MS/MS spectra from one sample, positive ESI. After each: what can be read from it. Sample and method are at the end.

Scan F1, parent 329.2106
187.1117 100 C13H15O+
188.1151 8
213.1274 4 C15H17O+
227.1434 7 C16H19O+
269.1892 11 C19H25O+ (loss of C2H4O2)
329.2104 13 precursor
-> Ion C21H29O3+, likely [M+H]+ of C21H28O3; structure open. Class: Prenol lipids. Retention time: 422 s.
Candidates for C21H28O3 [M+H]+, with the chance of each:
methyl 7-oxodehydroabietate, COC(=O)C1(C)CCCC2(C)c3ccc(C(C)C)cc3C(=O)CC12 (0.49)
COC(=O)C1(C)CCCC2(C)c3cc(O)c(C(C)C)cc3C=CC12 (0.14)
C=C(C)c1cc(O)cc2c1CCC1C(C)(C(=O)OC)CCCC21C (0.06)
something else (0.31)

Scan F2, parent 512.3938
57.0705 3
81.0699 12 C6H9+
84.0808 4
89.0595 4
102.0912 32 C5H12NO+
123.1166 35 C9H15+
198.8192 3
255.2318 56 C16H31O2+
256.2347 4
312.2614 4
312.2893 100 C19H38NO2+
313.2911 6
371.9420 3
512.3960 24 precursor
-> Ion formula probably C29H54NO6+. Retention time: 400 s.

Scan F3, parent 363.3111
54.9014 5
57.0704 36 C4H9+
60.0054 4
71.0858 27 C5H11+
80.9481 7
85.1015 10 C6H13+
89.0598 100
133.0858 30
195.1221 10 C8H19O5+
-> Tentative: 3,6,9,12-Tetraoxatetracosan-1-ol (C20H42O5, [M+H]+), CCCCCCCCCCCCOCCOCCOCCOCCO, or a close isomer. Chain, branch and double-bond positions are not determined. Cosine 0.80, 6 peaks. Retention time: 429 s.

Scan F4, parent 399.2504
55.0547 33 C4H7+
57.0704 85 C4H9+ (piece *CCCC)
59.0496 9 C3H7O+
83.0856 40 C6H11+
98.9841 20 H4O4P+
101.0961 53 C6H13O+ (piece *CCOCCCC)
124.9999 7 C2H6O4P+
143.0104 18 C2H8O5P+
199.0729 100 C6H16O5P+
299.1612 33 C12H28O6P+ (piece *OP(=O)(OCCOCCCC)OCCOCCCC)
399.2512 3 precursor
-> C18H39O7P, seen as [M+H]+; assigned to Tri(butoxyethyl)phosphate, CCCCOCCOP(=O)(OCCOCCCC)OCCOCCCC. Class: Organic phosphoric acids and derivatives. Retention time: 392 s.
Candidates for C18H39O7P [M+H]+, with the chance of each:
Tri(butoxyethyl)phosphate, CCCCOCCOP(=O)(OCCOCCCC)OCCOCCCC (0.97)
something else (0.03)

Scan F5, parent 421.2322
141.0884 2 C6H14NaO2+
146.9817 46 C2H5NaO4P+
203.0440 8 C6H13NaO4P+
221.0550 12 C6H15NaO5P+
321.1433 33 C12H27NaO6P+
322.1474 3
421.2324 100 precursor
-> Ion C18H39NaO7P+, likely [M+Na]+ of C18H39O7P; structure open. Class: Organic phosphoric acids and derivatives. Retention time: 392 s.
Candidates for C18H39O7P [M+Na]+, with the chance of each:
Tri(butoxyethyl)phosphate, CCCCOCCOP(=O)(OCCOCCCC)OCCOCCCC (0.17)
something else (0.83)

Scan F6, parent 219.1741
57.0703 21 C4H9+
93.0379 1
135.0802 2 C9H11O+ (loss of C6H12)
163.1118 6 C11H15O+ (loss of C4H8)
177.1128 2
203.1430 3 C14H19O+ (loss of CH4)
205.1841 2
219.1745 100 precursor
-> Ion C15H23O+, likely [M+H]+ of C15H22O; structure open. Retention time: 393 s.
Candidates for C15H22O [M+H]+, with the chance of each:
3,5-Di-tert-butylbenzaldehyde, CC(C)(C)c1cc(C=O)cc(C(C)(C)C)c1 (0.13)
something else (0.87)

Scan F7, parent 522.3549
60.0813 7 C3H10N+
86.0965 18 C5H12N+
104.1070 84 C5H14NO+
105.1107 3
124.9997 7 C2H6O4P+
184.0733 100 C5H15NO4P+
522.3547 9 precursor
-> [M+H]+ of LPC 18:1, C26H52NO7P (rule-based lipid annotation). Double-bond position and branching are not determined. Retention time: 386 s.

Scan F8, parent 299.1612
55.0548 48 C4H7+
57.0704 100 C4H9+ (piece *CCCC)
59.0495 6 C3H7O+
62.0724 4
81.0336 9
83.0856 33 C6H11+
98.9843 10 H4O4P+
101.0961 60 C6H13O+ (piece *CCOCCCC)
109.0285 6
111.0440 5
117.8991 4
141.0547 4
143.0106 22 C2H8O5P+
199.0729 75 C6H16O5P+ (piece *OP(=O)(O)OCCOCCCC)
299.1610 20 precursor
-> Putatively Bis(2-butoxyethyl) hydrogen phosphate (C12H27O6P, [M+H]+): CCCCOCCOP(=O)(O)OCCOCCCC. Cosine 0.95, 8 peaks. May be an in-source fragment of F4. Retention time: 394 s.

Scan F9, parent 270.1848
57.0340 41 C3H5O+
73.0650 4 C4H9O+
172.1122 5 C12H14N+ (loss of C6H10O)
212.1436 5 C15H18N+ (loss of C3H6O)
214.1589 100 C15H20N+ (loss of C3H4O)
215.1629 4
270.1846 24 precursor
-> Ion C18H24NO+, likely [M+H]+ of C18H23NO; structure open. Retention time: 413 s.

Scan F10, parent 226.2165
63.0904 6
69.0699 9 C5H9+
72.9208 6
90.9767 27
91.0541 33 C7H7+
156.1747 8 C10H22N+ (loss of C4H6O)
177.1494 6
208.2068 7 C14H26N+ (loss of H2O)
226.2168 100 precursor
-> Ion formula C14H28NO+; adduct and structure open. Retention time: 412 s.
Candidates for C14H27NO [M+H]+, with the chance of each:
Koreenceine C, CCCCCCCC(O)CC1=NCCCC1 (0.20)
something else (0.80)

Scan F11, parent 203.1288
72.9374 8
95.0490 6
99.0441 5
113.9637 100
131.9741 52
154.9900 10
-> Unknown. Retention time: 413 s.

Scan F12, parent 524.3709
60.0812 6 C3H10N+
86.0964 18 C5H12N+
104.1070 75 C5H14NO+
125.0002 5 C2H6O4P+
184.0734 100 C5H15NO4P+
506.3619 4
524.3703 11 precursor
-> Lipid: LPC 18:0 (C26H54NO7P, [M+H]+). Retention time: 416 s.

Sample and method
Sample origin: Homo sapiens
Mass spectrometer: Q Exactive
Preparation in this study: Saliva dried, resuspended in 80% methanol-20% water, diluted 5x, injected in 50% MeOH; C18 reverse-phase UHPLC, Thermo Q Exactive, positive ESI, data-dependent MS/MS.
Run details: material: saliva; extract: 80% methanol; time: 12:00 h
Title: SEED - Saliva Dataset
MassIVE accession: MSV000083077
